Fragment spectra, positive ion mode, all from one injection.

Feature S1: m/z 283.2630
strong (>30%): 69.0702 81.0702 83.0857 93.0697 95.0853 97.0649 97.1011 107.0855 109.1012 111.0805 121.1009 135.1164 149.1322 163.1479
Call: The ion is C18H35O2+. Class: Fatty Acyls. Observed at 7.2 min.
Assigned peaks: 69.0702: C5H9+; 81.0702: C6H9+; 83.0857: C6H11+; 93.0697: C7H9+; 95.0853: C7H11+; 97.0649: C6H9O+; 97.1011: C7H13+; 107.0855: C8H11+; 109.1012: C8H13+; 111.0805: C7H11O+; 121.1009: C9H13+; 135.1164: C10H15+; 149.1322: C11H17+

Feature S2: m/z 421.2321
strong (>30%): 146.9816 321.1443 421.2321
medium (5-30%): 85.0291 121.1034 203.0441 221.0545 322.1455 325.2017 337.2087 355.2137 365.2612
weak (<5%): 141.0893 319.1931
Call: Formula C18H39O7P, ion [M+Na]+. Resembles Tri(butoxyethyl)phosphate (CCCCOCCOP(=O)(OCCOCCCC)OCCOCCCC) but not peak for peak; possibly an isomer. Observed at 6.9 min.
Assigned peaks: 141.0893: C6H14NaO2+; 146.9816: C2H5NaO4P+; 203.0441: C6H13NaO4P+; 221.0545: C6H15NaO5P+; 321.1443: C12H27NaO6P+; 421.2321: precursor

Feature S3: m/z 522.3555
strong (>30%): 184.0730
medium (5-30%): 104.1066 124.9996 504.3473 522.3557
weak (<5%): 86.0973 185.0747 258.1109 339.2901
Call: Fragments are those of a lysophosphatidylcholine. Mass fits LPC 18:1, C26H52NO7P, as [M+H]+. The chain is known only by its carbons and double bonds. Observed at 6.7 min.
Assigned peaks: 104.1066: C5H14NO+; 124.9996: C2H6O4P+; 184.0730: C5H15NO4P+; 504.3473: C26H51NO6P+ (H2O lost); 522.3557: precursor

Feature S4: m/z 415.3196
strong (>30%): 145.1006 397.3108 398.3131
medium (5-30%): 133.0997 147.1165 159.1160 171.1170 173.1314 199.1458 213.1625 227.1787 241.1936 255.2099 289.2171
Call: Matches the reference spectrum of trihydroxycholestanoic acid. Formula C27H46O5, ion [M+H-2H2O]+, structure C(CCC(C)C1CCC2C3C(O)CC4CC(O)CCC4(C)C3CC(O)C12C)C(C)C(=O)O. Observed at 6.1 min.
Assigned peaks: 133.0997: C10H13+; 145.1006: C11H13+; 147.1165: C11H15+; 159.1160: C12H15+; 171.1170: C13H15+; 173.1314: C13H17+; 213.1625: C16H21+; 227.1787: C17H23+; 241.1936: C18H25+; 255.2099: C19H27+; 289.2171: C19H29O2+; 397.3108: C27H41O2+ (H2O lost)

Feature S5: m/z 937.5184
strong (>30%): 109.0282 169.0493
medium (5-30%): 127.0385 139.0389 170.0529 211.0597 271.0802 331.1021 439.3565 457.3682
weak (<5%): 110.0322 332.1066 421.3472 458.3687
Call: The ion is C49H77O17+. Class: Prenol lipids. Observed at 6.7 min.
Assigned peaks: 109.0282: C6H5O2+; 127.0385: C6H7O3+; 139.0389: C7H7O3+; 169.0493: C8H9O4+; 211.0597: C10H11O5+; 271.0802: C12H15O7+; 331.1021: C14H19O9+; 421.3472: C30H45O+; 439.3565: C30H47O2+; 457.3682: C30H49O3+

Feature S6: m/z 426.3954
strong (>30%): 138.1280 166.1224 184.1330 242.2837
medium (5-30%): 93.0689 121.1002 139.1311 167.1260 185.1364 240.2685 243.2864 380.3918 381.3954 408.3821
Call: C26H52NO3+; most likely C26H51NO3 as [M+H]+. No structure assigned. Class: Fatty Acyls. Observed at 8.7 min.
Assigned peaks: 93.0689: C7H9+; 121.1002: C9H13+; 138.1280: C9H16N+; 166.1224: C10H16NO+; 184.1330: C10H18NO2+; 240.2685: C16H34N+; 242.2837: C16H36N+; 408.3821: C26H50NO2+ (H2O lost)
Structure candidates for C26H51NO3 [M+H]+, most likely first: CCCCCCCCCCCCCCCCNC(=O)CCCCCCCCC(=O)O (in silico), p=0.18; none of these, p=0.82

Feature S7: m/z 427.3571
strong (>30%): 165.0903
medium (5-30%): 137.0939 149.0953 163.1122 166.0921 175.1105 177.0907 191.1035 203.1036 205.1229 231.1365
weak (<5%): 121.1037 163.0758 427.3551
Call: The ion is C29H47O2+. Class: Prenol lipids. Observed at 8.3 min.
Assigned peaks: 149.0953: C10H13O+; 163.0758: C10H11O2+; 163.1122: C11H15O+; 165.0903: C10H13O2+; 175.1105: C12H15O+; 177.0907: C11H13O2+; 205.1229: C13H17O2+; 231.1365: C15H19O2+; 427.3551: precursor
Structure candidates for C29H46O2 [M+H]+, most likely first: CC(C)=CCCC(C)=CCCC(C)CCCC1(C)CCc2c(C)c(O)c(C)c(C)c2O1, p=0.48; none of these, p=0.52

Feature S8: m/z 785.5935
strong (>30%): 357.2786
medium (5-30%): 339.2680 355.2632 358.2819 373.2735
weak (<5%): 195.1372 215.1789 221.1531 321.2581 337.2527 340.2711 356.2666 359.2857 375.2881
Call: The ion is C48H81O8+. Observed at 6.1 min.
Assigned peaks: 339.2680: C24H35O+; 355.2632: C24H35O2+; 357.2786: C24H37O2+; 373.2735: C24H37O3+

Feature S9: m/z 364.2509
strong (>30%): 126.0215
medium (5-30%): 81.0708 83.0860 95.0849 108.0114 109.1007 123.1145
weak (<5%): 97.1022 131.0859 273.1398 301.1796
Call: Tau-C16:0, C18H37NO4S, [M+H]+, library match (level 2). SMILES CCCCCCCCCCCCCCCC(=O)NCCS(=O)(=O)O Chain, branch and double-bond positions are not determined. Belongs to Lipids and lipid-like molecules / Fatty Acyls. Observed at 6.7 min.
Assigned peaks: 81.0708: C6H9+; 83.0860: C6H11+; 95.0849: C7H11+; 108.0114: C2H6NO2S+; 109.1007: C8H13+; 126.0215: C2H8NO3S+

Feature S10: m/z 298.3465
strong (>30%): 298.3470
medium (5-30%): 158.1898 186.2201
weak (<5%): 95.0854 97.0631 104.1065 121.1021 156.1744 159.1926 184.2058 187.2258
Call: The ion is C20H44N+. Class: Organonitrogen compounds. Observed at 6.8 min.
Assigned peaks: 156.1744: C10H22N+; 158.1898: C10H24N+; 184.2058: C12H26N+; 186.2201: C12H28N+; 298.3470: precursor

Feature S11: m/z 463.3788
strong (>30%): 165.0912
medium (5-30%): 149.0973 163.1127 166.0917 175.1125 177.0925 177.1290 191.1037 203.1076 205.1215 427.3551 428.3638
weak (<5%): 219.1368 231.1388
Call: C29H51O4+; most likely C29H50O4 as [M+H]+. No structure assigned. Class: Prenol lipids. Observed at 8.3 min.
Assigned peaks: 165.0912: C10H13O2+; 175.1125: C12H15O+; 203.1076: C13H15O2+; 205.1215: C13H17O2+; 219.1368: C14H19O2+; 231.1388: C15H19O2+; 427.3551: C29H47O2+ (2 H2O lost)
Structure candidates for C29H50O4 [M+H]+, most likely first: Cc1c(C)c2c(c(C)c1O)CCC(C)(CCCC(C)CCCC(C)(O)CCCC(C)(C)O)O2, p=0.22; Cc1c(C)c2c(c(C)c1O)CCC(C)(CCCC(C)CC(O)CC(C)CCCC(C)(C)O)O2, p=0.05; CC1=C(C)C(=O)C(CCC(C)(O)CCCC(C)CCCC(C)CCCC(C)CO)=C(C)C1=O, p=0.04; none of these, p=0.69

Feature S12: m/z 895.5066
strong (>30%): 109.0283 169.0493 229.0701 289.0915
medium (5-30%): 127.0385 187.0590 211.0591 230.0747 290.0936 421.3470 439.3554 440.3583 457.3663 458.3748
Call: The ion is C47H75O16+. Class: Prenol lipids. Observed at 6.3 min.
Assigned peaks: 109.0283: C6H5O2+; 127.0385: C6H7O3+; 169.0493: C8H9O4+; 187.0590: C8H11O5+; 211.0591: C10H11O5+; 229.0701: C10H13O6+; 289.0915: C12H17O8+; 421.3470: C30H45O+; 439.3554: C30H47O2+; 457.3663: C30H49O3+

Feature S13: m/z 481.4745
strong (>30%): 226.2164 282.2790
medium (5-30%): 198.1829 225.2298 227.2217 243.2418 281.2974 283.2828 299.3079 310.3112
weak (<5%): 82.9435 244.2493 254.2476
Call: C30H61N2O2+; most likely C30H60N2O2 as [M+H]+. No structure assigned. Observed at 10.0 min.
Assigned peaks: 226.2164: C14H28NO+; 243.2418: C14H31N2O+; 282.2790: C18H36NO+; 310.3112: C20H40NO+
Structure candidates for C30H60N2O2 [M+H]+, most likely first: CCCCCCCCCCCCCCCC(=O)NCCNC(=O)CCCCCCCCCCC (in silico), p=0.18; none of these, p=0.82

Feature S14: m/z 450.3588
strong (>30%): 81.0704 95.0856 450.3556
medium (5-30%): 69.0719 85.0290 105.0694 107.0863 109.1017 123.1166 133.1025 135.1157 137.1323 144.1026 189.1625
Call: The ion is C27H48NO4+. Class: Prenol lipids. Observed at 6.6 min.
Assigned peaks: 81.0704: C6H9+; 85.0290: C4H5O2+; 95.0856: C7H11+; 105.0694: C8H9+; 107.0863: C8H11+; 109.1017: C8H13+; 123.1166: C9H15+; 135.1157: C10H15+; 137.1323: C10H17+; 144.1026: C7H14NO2+; 189.1625: C14H21+; 450.3556: precursor

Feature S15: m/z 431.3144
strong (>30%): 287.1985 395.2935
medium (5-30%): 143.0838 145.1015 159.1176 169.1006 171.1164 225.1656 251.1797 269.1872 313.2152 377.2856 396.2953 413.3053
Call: The ion is C27H43O4+. Class: Steroids and steroid derivatives. Observed at 5.8 min.
Assigned peaks: 145.1015: C11H13+; 159.1176: C12H15+; 169.1006: C13H13+; 171.1164: C13H15+; 287.1985: C19H27O2+; 313.2152: C21H29O2+; 377.2856: C27H37O+ (3 H2O lost); 395.2935: C27H39O2+ (2 H2O lost); 413.3053: C27H41O3+ (H2O lost)

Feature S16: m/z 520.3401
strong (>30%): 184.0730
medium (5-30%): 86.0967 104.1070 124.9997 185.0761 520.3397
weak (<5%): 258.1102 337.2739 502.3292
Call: [M+H]+ of LPC 18:2, C26H50NO7P (rule-based lipid annotation). Observed at 6.4 min.
Assigned peaks: 86.0967: C5H12N+; 104.1070: C5H14NO+; 124.9997: C2H6O4P+; 184.0730: C5H15NO4P+; 520.3397: precursor

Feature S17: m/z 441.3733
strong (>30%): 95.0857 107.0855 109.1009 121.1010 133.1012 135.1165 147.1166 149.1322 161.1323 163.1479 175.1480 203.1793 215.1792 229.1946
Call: Neutral formula C30H48O2 ([M+H]+); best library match Soyaspongenol C, SMILES CC1(C)C=CC2(C)CCC3(C)C(=CCC4C5(C)CCC(O)C(C)(CO)C5CCC43C)C2C1. Regioisomers cannot be ruled out by MS2. Class: Lipids and lipid-like molecules / Prenol lipids. Observed at 7.4 min.
Assigned peaks: 95.0857: C7H11+; 107.0855: C8H11+; 109.1009: C8H13+; 121.1010: C9H13+; 133.1012: C10H13+; 135.1165: C10H15+; 147.1166: C11H15+; 149.1322: C11H17+; 161.1323: C12H17+; 163.1479: C12H19+; 175.1480: C13H19+; 203.1793: C15H23+; 215.1792: C16H23+; 229.1946: C17H25+

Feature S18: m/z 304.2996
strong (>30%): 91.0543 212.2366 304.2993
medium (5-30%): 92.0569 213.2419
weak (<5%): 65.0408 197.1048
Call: [M]+ of C21H38N: Benzododecinium, CCCCCCCCCCCC[N+](C)(C)Cc1ccccc1, or an isomer much like it. Class: Benzene and substituted derivatives. Observed at 6.4 min.
Assigned peaks: 91.0543: C7H7+; 212.2366: C14H30N+ (C7H8 lost); 304.2993: precursor
Structure candidates for C21H38N [M]+, most likely first: Benzododecinium, CCCCCCCCCCCC[N+](C)(C)Cc1ccccc1, p=0.96; none of these, p=0.04

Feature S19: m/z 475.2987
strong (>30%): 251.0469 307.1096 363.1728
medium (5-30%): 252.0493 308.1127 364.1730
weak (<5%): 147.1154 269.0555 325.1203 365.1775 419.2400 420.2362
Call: C28H44O4P+; most likely C28H43O4P as [M+H]+. No structure assigned. Class: Organic phosphoric acids and derivatives. Observed at 8.3 min.
Assigned peaks: 307.1096: C16H20O4P+; 363.1728: C20H28O4P+
Structure candidates for C28H43O4P [M+H]+, most likely first: bis(2,4-ditert-butylphenyl) hydrogen phosphate, CC(C)(C)c1ccc(OP(=O)(O)Oc2ccc(C(C)(C)C)cc2C(C)(C)C)c(C(C)(C)C)c1, p=0.30; bis(2,6-ditert-butylphenyl) hydrogen phosphate, CC(C)(C)c1cccc(C(C)(C)C)c1OP(=O)(O)Oc1c(C(C)(C)C)cccc1C(C)(C)C, p=0.07; CC(C)(C)CC(C)(C)c1ccc(OP(=O)(O)Oc2ccc(C(C)(C)CC(C)(C)C)cc2)cc1, p=0.04; bis(3,5-ditert-butylphenyl) hydrogen phosphate, CC(C)(C)c1cc(OP(=O)(O)Oc2cc(C(C)(C)C)cc(C(C)(C)C)c2)cc(C(C)(C)C)c1, p=0.03; none of these, p=0.56

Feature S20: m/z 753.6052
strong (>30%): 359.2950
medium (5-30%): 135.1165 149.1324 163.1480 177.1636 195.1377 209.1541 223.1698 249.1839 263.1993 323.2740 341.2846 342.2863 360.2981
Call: The ion is C48H81O6+. Class: Steroids and steroid derivatives. Observed at 7.0 min.
Assigned peaks: 135.1165: C10H15+; 149.1324: C11H17+; 163.1480: C12H19+; 177.1636: C13H21+; 195.1377: C12H19O2+; 209.1541: C13H21O2+; 223.1698: C14H23O2+; 249.1839: C16H25O2+; 263.1993: C17H27O2+; 323.2740: C24H35+; 341.2846: C24H37O+; 359.2950: C24H39O2+

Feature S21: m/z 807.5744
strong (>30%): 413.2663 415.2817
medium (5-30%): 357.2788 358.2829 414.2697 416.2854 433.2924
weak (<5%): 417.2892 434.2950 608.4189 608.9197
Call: The ion is C48H80NaO8+. Class: Steroids and steroid derivatives. Observed at 6.1 min.
Assigned peaks: 357.2788: C24H37O2+

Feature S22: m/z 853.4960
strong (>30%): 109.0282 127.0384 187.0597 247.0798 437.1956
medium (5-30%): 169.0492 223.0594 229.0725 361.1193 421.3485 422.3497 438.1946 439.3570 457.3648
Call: C45H73O15+; most likely C45H72O15 as [M+H]+. No structure assigned. Observed at 5.9 min.
Assigned peaks: 109.0282: C6H5O2+; 127.0384: C6H7O3+; 169.0492: C8H9O4+; 187.0597: C8H11O5+; 223.0594: C11H11O5+; 247.0798: C10H15O7+; 361.1193: C26H17O2+; 437.1956: C26H29O6+; 438.1946: C33H26O+•; 439.3570: C30H47O2+; 457.3648: C30H49O3+

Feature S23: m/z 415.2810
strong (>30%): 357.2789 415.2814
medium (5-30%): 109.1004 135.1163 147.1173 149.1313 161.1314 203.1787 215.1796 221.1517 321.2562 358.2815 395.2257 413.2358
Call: The ion is C24H40NaO4+. Class: Steroids and steroid derivatives. Observed at 6.0 min.
Assigned peaks: 109.1004: C8H13+; 135.1163: C10H15+; 147.1173: C11H15+; 149.1313: C11H17+; 161.1314: C12H17+; 203.1787: C15H23+; 215.1796: C16H23+; 357.2789: C24H37O2+ (H3NaO2 lost); 415.2814: precursor

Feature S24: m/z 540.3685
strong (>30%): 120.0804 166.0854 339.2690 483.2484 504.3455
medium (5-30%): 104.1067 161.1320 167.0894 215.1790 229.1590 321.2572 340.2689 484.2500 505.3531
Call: Formula C33H49NO5, ion [M+H]+. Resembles Phe-DCA (CC(CCC(=O)NC(Cc1ccccc1)C(=O)O)C1CCC2C3CCC4CC(O)CCC4(C)C3CC(O)C12C) but not peak for peak; possibly an isomer. The spectrum does not separate it from Phenylalanine conjugated chenodeoxycholic acid (CC(CCC(=O)NC(Cc1ccccc1)C(=O)O)C1CCC2C3C(O)CC4CC(O)CCC4(C)C3CCC12C). Observed at 6.4 min.
Assigned peaks: 120.0804: C8H10N+; 161.1320: C12H17+; 166.0854: C9H12NO2+; 215.1790: C16H23+; 229.1590: C16H21O+; 321.2572: C24H33+; 339.2690: C24H35O+; 504.3455: C33H46NO3+ (2 H2O lost); 505.3531: C33H47NO3+•

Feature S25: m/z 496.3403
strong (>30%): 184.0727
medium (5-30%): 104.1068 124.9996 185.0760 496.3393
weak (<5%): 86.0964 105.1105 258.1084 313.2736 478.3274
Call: Lipid: LPC 16:0 (C24H50NO7P, [M+H]+). Observed at 6.6 min.
Assigned peaks: 86.0964: C5H12N+; 104.1068: C5H14NO+; 124.9996: C2H6O4P+; 184.0727: C5H15NO4P+; 496.3393: precursor

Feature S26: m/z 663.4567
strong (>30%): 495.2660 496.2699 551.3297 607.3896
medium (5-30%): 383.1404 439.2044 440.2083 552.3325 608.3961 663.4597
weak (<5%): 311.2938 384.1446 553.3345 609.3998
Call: Neutral formula C42H63O4P ([M+H]+); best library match Tris(2,4-di-tert-butylphenyl)phosphate, SMILES CC(C)(C)c1ccc(OP(=O)(Oc2ccc(C(C)(C)C)cc2C(C)(C)C)Oc2ccc(C(C)(C)C)cc2C(C)(C)C)c(C(C)(C)C)c1. No standard was run, so an isomer is possible. Belongs to Organic acids and derivatives > Organic phosphoric acids and derivatives. Observed at 11.3 min.
Assigned peaks: 383.1404: C22H24O4P+; 439.2044: C26H32O4P+; 495.2660: C30H40O4P+; 551.3297: C34H48O4P+; 607.3896: C38H56O4P+ (C4H8 lost); 608.3961: C38H57O4P+•; 663.4597: precursor

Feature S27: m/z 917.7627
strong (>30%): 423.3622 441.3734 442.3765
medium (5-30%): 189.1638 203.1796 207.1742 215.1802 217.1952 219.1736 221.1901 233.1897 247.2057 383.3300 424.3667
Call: The ion is C60H101O6+. Observed at 7.4 min.
Assigned peaks: 189.1638: C14H21+; 203.1796: C15H23+; 207.1742: C14H23O+; 215.1802: C16H23+; 217.1952: C16H25+; 219.1736: C15H23O+; 221.1901: C15H25O+; 233.1897: C16H25O+; 247.2057: C17H27O+; 383.3300: C27H43O+; 423.3622: C30H47O+; 441.3734: C30H49O2+

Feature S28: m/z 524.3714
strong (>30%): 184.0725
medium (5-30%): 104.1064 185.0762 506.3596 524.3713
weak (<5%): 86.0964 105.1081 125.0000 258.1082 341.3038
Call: Lipid: LPC 18:0 (C26H54NO7P, [M+H]+). The spectrum gives chain length, not branching or attachment site. Observed at 7.2 min.
Assigned peaks: 104.1064: C5H14NO+; 184.0725: C5H15NO4P+; 341.3038: C21H41O3+; 506.3596: C26H53NO6P+ (H2O lost); 524.3713: precursor

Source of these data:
Source: Acinonyx jubatus
Mass spectrometer: maXis
Preparation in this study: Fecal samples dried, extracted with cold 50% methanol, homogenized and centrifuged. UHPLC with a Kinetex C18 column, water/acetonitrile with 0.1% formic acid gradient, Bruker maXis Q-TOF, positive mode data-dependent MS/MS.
Material: feces
Extract: 50% methanol
Treatment: diet transition phase 3
Method: C18 UHPLC, maXis Q-TOF, positive mode
Title: SEED - Cheetah diet / livers necrosis study - Ion Identity Networking
